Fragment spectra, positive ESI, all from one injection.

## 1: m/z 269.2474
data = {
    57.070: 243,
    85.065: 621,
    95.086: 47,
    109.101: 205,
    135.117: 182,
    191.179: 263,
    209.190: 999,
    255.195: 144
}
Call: Composition C17H33O2+; not identified further. (p = 0.99). RT 21.9 min.
Peak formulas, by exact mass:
57.070 C4H9+
85.065 C5H9O+
95.086 C7H11+
109.101 C8H13+
135.117 C10H15+
191.179 C14H23+
209.190 C14H25O+

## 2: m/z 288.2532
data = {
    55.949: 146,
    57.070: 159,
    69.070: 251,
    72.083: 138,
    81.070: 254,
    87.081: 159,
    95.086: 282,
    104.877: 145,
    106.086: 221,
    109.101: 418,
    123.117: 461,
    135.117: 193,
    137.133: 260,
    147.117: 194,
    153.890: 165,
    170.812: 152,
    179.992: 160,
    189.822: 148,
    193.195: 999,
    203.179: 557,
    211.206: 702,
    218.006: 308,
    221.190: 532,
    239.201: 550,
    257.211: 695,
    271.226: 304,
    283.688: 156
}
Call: Composition C16H34NO3+; not identified further. (p = 1.00). RT 22.2 min.
Peak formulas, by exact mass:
57.070 C4H9+
69.070 C5H9+
81.070 C6H9+
87.081 C5H11O+
95.086 C7H11+
109.101 C8H13+
123.117 C9H15+
135.117 C10H15+
137.133 C10H17+
147.117 C11H15+
193.195 C14H25+
203.179 C15H23+
211.206 C14H27O+
221.190 C15H25O+
239.201 C15H27O2+
257.211 C15H29O3+
271.226 C16H31O3+

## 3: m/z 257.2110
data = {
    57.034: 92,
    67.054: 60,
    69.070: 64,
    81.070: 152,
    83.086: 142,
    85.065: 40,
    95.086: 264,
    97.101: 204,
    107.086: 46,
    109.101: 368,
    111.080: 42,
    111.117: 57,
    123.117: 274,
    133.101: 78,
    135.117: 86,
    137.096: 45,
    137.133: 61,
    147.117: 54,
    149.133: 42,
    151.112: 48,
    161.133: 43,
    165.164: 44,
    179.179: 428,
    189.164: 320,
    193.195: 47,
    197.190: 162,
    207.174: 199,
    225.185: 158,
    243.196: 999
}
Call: Composition C15H29O3+; not identified further. (p = 1.00). RT 22.0 min.
Peak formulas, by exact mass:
57.034 C3H5O+
67.054 C5H7+
69.070 C5H9+
81.070 C6H9+
83.086 C6H11+
85.065 C5H9O+
95.086 C7H11+
97.101 C7H13+
107.086 C8H11+
109.101 C8H13+
111.080 C7H11O+
111.117 C8H15+
123.117 C9H15+
133.101 C10H13+
135.117 C10H15+
137.096 C9H13O+
137.133 C10H17+
161.133 C12H17+
165.164 C12H21+
179.179 C13H23+
189.164 C14H21+
193.195 C14H25+
197.190 C13H25O+
207.174 C14H23O+
225.185 C14H25O2+
243.196 C14H27O3+

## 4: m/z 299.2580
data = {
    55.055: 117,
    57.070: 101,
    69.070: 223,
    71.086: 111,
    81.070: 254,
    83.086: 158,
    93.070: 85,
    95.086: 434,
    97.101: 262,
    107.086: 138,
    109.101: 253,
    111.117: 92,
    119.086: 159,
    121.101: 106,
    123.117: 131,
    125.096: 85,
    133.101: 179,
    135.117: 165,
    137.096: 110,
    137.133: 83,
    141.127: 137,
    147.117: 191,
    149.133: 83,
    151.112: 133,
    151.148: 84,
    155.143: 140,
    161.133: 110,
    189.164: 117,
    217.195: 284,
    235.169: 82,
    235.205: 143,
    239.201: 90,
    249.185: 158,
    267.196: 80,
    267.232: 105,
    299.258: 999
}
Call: Composition C18H35O3+; not identified further. Likely class: Fatty Acyls. (p = 1.00). RT 22.6 min.
Peak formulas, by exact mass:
55.055 C4H7+
57.070 C4H9+
69.070 C5H9+
71.086 C5H11+
81.070 C6H9+
83.086 C6H11+
93.070 C7H9+
95.086 C7H11+
97.101 C7H13+
107.086 C8H11+
109.101 C8H13+
111.117 C8H15+
119.086 C9H11+
121.101 C9H13+
123.117 C9H15+
125.096 C8H13O+
133.101 C10H13+
135.117 C10H15+
137.096 C9H13O+
137.133 C10H17+
141.127 C9H17O+
147.117 C11H15+
149.133 C11H17+
151.112 C10H15O+
151.148 C11H19+
155.143 C10H19O+
161.133 C12H17+
217.195 C16H25+
235.205 C16H27O+
239.201 C15H27O2+
267.232 C17H31O2+
299.258 C18H35O3+ (precursor)

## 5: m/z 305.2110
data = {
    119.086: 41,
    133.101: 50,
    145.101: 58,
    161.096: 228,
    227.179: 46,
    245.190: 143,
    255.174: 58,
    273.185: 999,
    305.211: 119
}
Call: Composition C19H29O3+; not identified further. (p = 1.00). RT 22.1 min.
Peak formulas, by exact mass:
119.086 C9H11+
133.101 C10H13+
145.101 C11H13+
161.096 C11H13O+
227.179 C17H23+
245.190 C17H25O+
255.174 C18H23O+
273.185 C18H25O2+
305.211 C19H29O3+ (precursor)

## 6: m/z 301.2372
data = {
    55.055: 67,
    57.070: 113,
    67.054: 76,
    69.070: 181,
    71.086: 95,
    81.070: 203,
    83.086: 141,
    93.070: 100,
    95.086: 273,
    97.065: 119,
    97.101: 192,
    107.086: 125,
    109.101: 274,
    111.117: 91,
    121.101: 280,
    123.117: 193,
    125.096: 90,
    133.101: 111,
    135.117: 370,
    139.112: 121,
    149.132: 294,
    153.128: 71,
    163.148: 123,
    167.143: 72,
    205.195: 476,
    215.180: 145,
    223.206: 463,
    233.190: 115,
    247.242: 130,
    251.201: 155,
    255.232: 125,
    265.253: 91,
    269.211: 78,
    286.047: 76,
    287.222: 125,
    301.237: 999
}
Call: C17H33O4+; most likely C17H32O4 as [M+H]+. No structure assigned. (p = 0.98). RT 22.5 min.
Peak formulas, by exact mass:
55.055 C4H7+
57.070 C4H9+
67.054 C5H7+
69.070 C5H9+
71.086 C5H11+
81.070 C6H9+
83.086 C6H11+
93.070 C7H9+
95.086 C7H11+
97.065 C6H9O+
97.101 C7H13+
107.086 C8H11+
109.101 C8H13+
111.117 C8H15+
121.101 C9H13+
123.117 C9H15+
125.096 C8H13O+
133.101 C10H13+
135.117 C10H15+
139.112 C9H15O+
149.132 C11H17+
153.128 C10H17O+
163.148 C12H19+
167.143 C11H19O+
205.195 C15H25+
215.180 C16H23+
223.206 C15H27O+
233.190 C16H25O+
251.201 C16H27O2+
255.232 C16H31O2+
269.211 C16H29O3+
287.222 C16H31O4+
301.237 C17H33O4+ (precursor)

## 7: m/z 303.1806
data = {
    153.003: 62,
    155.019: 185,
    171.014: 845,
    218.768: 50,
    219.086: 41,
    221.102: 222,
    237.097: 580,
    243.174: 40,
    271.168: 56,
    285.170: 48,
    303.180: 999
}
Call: No confident match or formula. RT 22.1 min.

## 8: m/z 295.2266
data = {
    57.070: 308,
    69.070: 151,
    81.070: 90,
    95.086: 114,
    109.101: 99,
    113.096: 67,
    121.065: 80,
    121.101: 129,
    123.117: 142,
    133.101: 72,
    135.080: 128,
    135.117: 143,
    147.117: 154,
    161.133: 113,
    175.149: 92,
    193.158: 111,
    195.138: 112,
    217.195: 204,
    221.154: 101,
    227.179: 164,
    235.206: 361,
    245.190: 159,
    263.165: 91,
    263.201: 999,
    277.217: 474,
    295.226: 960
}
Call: Best ion formula, uncertain: C18H31O3+. (p = 0.76). RT 22.4 min.
Peak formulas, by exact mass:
57.070 C4H9+
69.070 C5H9+
81.070 C6H9+
95.086 C7H11+
109.101 C8H13+
113.096 C7H13O+
121.065 C8H9O+
121.101 C9H13+
123.117 C9H15+
133.101 C10H13+
135.080 C9H11O+
135.117 C10H15+
147.117 C11H15+
161.133 C12H17+
175.149 C13H19+
193.158 C13H21O+
195.138 C12H19O2+
217.195 C16H25+
221.154 C14H21O2+
227.179 C17H23+
235.206 C16H27O+
245.190 C17H25O+
263.201 C17H27O2+
277.217 C18H29O2+
295.226 C18H31O3+ (precursor)

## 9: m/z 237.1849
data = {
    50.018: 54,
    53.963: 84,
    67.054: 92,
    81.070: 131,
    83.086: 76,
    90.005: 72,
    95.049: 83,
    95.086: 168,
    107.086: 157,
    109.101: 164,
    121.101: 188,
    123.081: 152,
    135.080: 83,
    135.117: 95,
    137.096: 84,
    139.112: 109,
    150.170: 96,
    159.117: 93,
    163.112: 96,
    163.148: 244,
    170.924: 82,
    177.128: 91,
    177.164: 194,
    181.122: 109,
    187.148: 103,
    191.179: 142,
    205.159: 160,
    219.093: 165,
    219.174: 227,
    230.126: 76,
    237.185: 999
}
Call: Composition C15H25O2+; not identified further. (p = 1.00). RT 22.1 min.
Peak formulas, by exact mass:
67.054 C5H7+
81.070 C6H9+
83.086 C6H11+
95.049 C6H7O+
95.086 C7H11+
107.086 C8H11+
109.101 C8H13+
121.101 C9H13+
123.081 C8H11O+
135.080 C9H11O+
135.117 C10H15+
137.096 C9H13O+
139.112 C9H15O+
159.117 C12H15+
163.112 C11H15O+
163.148 C12H19+
177.128 C12H17O+
177.164 C13H21+
181.122 C11H17O2+
187.148 C14H19+
191.179 C14H23+
205.159 C14H21O+
219.174 C15H23O+
237.185 C15H25O2+ (precursor)

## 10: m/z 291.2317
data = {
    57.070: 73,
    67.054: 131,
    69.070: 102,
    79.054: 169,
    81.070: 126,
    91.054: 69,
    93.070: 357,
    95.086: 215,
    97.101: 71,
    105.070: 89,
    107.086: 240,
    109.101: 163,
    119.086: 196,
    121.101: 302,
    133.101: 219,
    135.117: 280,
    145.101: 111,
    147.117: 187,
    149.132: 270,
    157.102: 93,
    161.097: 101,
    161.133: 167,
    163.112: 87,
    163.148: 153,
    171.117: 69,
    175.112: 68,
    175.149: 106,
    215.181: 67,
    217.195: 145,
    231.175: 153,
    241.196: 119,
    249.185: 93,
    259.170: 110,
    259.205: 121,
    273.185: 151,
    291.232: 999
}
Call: Composition C19H31O2+; not identified further. (p = 1.00). RT 22.2 min.
Peak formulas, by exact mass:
57.070 C4H9+
67.054 C5H7+
69.070 C5H9+
79.054 C6H7+
81.070 C6H9+
91.054 C7H7+
93.070 C7H9+
95.086 C7H11+
97.101 C7H13+
105.070 C8H9+
107.086 C8H11+
109.101 C8H13+
119.086 C9H11+
121.101 C9H13+
133.101 C10H13+
135.117 C10H15+
145.101 C11H13+
147.117 C11H15+
149.132 C11H17+
157.102 C12H13+
161.097 C11H13O+
161.133 C12H17+
163.112 C11H15O+
163.148 C12H19+
175.112 C12H15O+
175.149 C13H19+
217.195 C16H25+
231.175 C16H23O+
241.196 C18H25+
249.185 C16H25O2+
259.205 C18H27O+
291.232 C19H31O2+ (precursor)

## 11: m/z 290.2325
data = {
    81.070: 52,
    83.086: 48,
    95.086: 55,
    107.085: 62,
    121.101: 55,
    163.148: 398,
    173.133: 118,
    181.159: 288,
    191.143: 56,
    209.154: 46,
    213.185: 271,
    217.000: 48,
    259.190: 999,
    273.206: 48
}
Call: Composition C15H32NO4+; not identified further. (p = 1.00). RT 22.6 min.
Peak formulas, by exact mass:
81.070 C6H9+
83.086 C6H11+
95.086 C7H11+
107.085 C8H11+
121.101 C9H13+
163.148 C12H19+
173.133 C13H17+
181.159 C12H21O+
191.143 C13H19O+
209.154 C13H21O2+
213.185 C13H25O2+
259.190 C14H27O4+
273.206 C15H29O4+

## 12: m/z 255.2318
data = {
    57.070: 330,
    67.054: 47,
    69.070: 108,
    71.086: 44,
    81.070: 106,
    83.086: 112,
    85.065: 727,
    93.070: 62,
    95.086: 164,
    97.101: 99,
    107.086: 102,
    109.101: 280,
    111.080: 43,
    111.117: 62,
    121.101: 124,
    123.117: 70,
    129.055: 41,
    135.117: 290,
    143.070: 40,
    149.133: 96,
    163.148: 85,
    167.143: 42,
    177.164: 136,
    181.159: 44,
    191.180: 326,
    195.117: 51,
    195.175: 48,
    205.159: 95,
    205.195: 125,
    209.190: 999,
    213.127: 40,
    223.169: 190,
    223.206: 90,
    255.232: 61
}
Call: Composition C16H31O2+; not identified further. (p = 1.00). RT 21.9 min.
Peak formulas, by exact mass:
57.070 C4H9+
67.054 C5H7+
69.070 C5H9+
71.086 C5H11+
81.070 C6H9+
83.086 C6H11+
85.065 C5H9O+
93.070 C7H9+
95.086 C7H11+
97.101 C7H13+
107.086 C8H11+
109.101 C8H13+
111.080 C7H11O+
111.117 C8H15+
121.101 C9H13+
123.117 C9H15+
135.117 C10H15+
167.143 C11H19O+
177.164 C13H21+
181.159 C12H21O+
191.180 C14H23+
195.175 C13H23O+
205.195 C15H25+
209.190 C14H25O+
223.206 C15H27O+
255.232 C16H31O2+ (precursor)

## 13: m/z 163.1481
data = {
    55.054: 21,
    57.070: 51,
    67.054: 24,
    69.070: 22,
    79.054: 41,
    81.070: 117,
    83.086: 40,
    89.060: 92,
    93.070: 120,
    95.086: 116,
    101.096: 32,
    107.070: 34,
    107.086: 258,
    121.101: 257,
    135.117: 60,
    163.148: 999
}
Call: Composition C12H19+; not identified further. (p = 1.00). RT 22.6 min.
Peak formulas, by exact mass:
55.054 C4H7+
57.070 C4H9+
67.054 C5H7+
69.070 C5H9+
79.054 C6H7+
81.070 C6H9+
83.086 C6H11+
93.070 C7H9+
95.086 C7H11+
107.086 C8H11+
121.101 C9H13+
135.117 C10H15+
163.148 C12H19+ (precursor)

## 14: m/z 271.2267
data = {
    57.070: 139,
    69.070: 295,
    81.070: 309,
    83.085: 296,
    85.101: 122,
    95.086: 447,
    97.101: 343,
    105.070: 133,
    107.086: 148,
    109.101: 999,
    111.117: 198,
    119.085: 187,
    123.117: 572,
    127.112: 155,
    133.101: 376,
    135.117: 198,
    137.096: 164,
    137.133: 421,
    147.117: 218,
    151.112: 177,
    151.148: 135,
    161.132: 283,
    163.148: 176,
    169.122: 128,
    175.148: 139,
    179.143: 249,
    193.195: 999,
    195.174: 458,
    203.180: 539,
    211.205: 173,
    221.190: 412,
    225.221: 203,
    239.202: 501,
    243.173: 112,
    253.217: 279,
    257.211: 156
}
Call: Composition C16H31O3+; not identified further. (p = 1.00). RT 22.2 min.
Peak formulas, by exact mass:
57.070 C4H9+
69.070 C5H9+
81.070 C6H9+
83.085 C6H11+
85.101 C6H13+
95.086 C7H11+
97.101 C7H13+
105.070 C8H9+
107.086 C8H11+
109.101 C8H13+
111.117 C8H15+
119.085 C9H11+
123.117 C9H15+
127.112 C8H15O+
133.101 C10H13+
135.117 C10H15+
137.096 C9H13O+
137.133 C10H17+
147.117 C11H15+
151.148 C11H19+
169.122 C10H17O2+
175.148 C13H19+
193.195 C14H25+
195.174 C13H23O+
203.180 C15H23+
211.205 C14H27O+
221.190 C15H25O+
225.221 C15H29O+
239.202 C15H27O2+
253.217 C16H29O2+
257.211 C15H29O3+

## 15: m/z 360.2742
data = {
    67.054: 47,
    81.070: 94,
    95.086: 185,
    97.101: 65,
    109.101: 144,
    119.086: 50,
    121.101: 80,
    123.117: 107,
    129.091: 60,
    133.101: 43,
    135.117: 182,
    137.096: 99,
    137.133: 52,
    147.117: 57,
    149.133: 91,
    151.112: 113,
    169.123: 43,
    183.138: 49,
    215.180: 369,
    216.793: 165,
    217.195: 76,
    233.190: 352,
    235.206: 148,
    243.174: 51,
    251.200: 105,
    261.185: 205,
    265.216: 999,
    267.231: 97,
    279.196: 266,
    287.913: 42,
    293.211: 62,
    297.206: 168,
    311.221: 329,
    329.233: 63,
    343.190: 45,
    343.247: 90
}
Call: C19H38NO5+; most likely C19H34O5 as [M+NH4]+. No structure assigned. (p = 0.97). RT 22.1 min.
Peak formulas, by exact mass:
67.054 C5H7+
81.070 C6H9+
95.086 C7H11+
97.101 C7H13+
109.101 C8H13+
119.086 C9H11+
121.101 C9H13+
123.117 C9H15+
129.091 C7H13O2+
133.101 C10H13+
135.117 C10H15+
137.096 C9H13O+
137.133 C10H17+
147.117 C11H15+
149.133 C11H17+
151.112 C10H15O+
169.123 C10H17O2+
183.138 C11H19O2+
215.180 C16H23+
217.195 C16H25+
233.190 C16H25O+
235.206 C16H27O+
243.174 C17H23O+
251.200 C16H27O2+
261.185 C17H25O2+
265.216 C17H29O2+
267.231 C17H31O2+
279.196 C17H27O3+
293.211 C18H29O3+
297.206 C17H29O4+
329.233 C18H33O5+
343.247 C19H35O5+

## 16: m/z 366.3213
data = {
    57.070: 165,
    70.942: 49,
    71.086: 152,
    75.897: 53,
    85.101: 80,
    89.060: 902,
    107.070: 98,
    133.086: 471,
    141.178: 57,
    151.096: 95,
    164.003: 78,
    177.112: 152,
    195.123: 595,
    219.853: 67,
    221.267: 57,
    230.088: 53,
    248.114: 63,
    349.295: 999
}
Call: C19H44NO5+; most likely C19H40O5 as [M+NH4]+. No structure assigned. Likely class: Organooxygen compounds. (p = 0.98). RT 22.3 min.
Chance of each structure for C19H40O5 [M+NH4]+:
2-[2-[2-(2-undecoxyethoxy)ethoxy]ethoxy]ethanol, CCCCCCCCCCCOCCOCCOCCOCCO: 0.50
2-[2-[2-[2-(9-methyldecoxy)ethoxy]ethoxy]ethoxy]ethanol, CC(C)CCCCCCCCOCCOCCOCCOCCO: 0.04
other: 0.46
Peak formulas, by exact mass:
57.070 C4H9+
71.086 C5H11+
85.101 C6H13+
107.070 C4H11O3+
151.096 C6H15O4+
195.123 C8H19O5+
349.295 C19H41O5+

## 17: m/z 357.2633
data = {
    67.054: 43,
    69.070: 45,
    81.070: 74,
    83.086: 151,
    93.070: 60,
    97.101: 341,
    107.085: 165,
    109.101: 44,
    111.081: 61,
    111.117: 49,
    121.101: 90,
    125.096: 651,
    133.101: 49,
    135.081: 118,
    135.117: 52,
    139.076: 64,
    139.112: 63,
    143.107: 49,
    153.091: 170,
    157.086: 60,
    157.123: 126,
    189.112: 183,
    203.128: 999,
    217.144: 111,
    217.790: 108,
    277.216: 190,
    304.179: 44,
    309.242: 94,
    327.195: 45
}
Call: C20H37O5+; most likely C20H36O5 as [M+H]+. No structure assigned. (p = 0.98). RT 22.2 min.
Chance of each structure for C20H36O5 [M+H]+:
10-decanoyloxy-10-oxodecanoic acid, CCCCCCCCCC(=O)OC(=O)CCCCCCCCC(=O)O: 0.16
other: 0.84
Peak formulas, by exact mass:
67.054 C5H7+
69.070 C5H9+
81.070 C6H9+
83.086 C6H11+
93.070 C7H9+
97.101 C7H13+
107.085 C8H11+
109.101 C8H13+
111.081 C7H11O+
111.117 C8H15+
121.101 C9H13+
125.096 C8H13O+
133.101 C10H13+
135.081 C9H11O+
135.117 C10H15+
139.076 C8H11O2+
139.112 C9H15O+
143.107 C8H15O2+
153.091 C9H13O2+
157.086 C8H13O3+
157.123 C9H17O2+
189.112 C9H17O4+
203.128 C10H19O4+
217.144 C11H21O4+
277.216 C18H29O2+
309.242 C19H33O3+

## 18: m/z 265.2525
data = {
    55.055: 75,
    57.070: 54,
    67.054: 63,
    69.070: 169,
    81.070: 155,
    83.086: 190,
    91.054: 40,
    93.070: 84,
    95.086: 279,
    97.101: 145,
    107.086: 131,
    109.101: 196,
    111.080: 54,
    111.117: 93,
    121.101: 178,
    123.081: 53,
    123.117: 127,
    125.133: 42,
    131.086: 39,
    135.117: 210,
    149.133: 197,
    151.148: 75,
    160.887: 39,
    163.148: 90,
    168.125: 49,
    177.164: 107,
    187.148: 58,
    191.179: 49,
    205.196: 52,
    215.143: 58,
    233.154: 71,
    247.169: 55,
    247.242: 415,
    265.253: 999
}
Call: Composition C18H33O+; not identified further. (p = 1.00). RT 22.5 min.
Peak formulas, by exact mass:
55.055 C4H7+
57.070 C4H9+
67.054 C5H7+
69.070 C5H9+
81.070 C6H9+
83.086 C6H11+
91.054 C7H7+
93.070 C7H9+
95.086 C7H11+
97.101 C7H13+
107.086 C8H11+
109.101 C8H13+
111.080 C7H11O+
111.117 C8H15+
121.101 C9H13+
123.081 C8H11O+
123.117 C9H15+
125.133 C9H17+
135.117 C10H15+
149.133 C11H17+
151.148 C11H19+
163.148 C12H19+
177.164 C13H21+
191.179 C14H23+
247.242 C18H31+
265.253 C18H33O+ (precursor)

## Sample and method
Source given for the study: environmental samples
Sample: material: algae extract 15% in marine DOM; extract: PPL solid-phase extraction; method: laboratory 24
Project: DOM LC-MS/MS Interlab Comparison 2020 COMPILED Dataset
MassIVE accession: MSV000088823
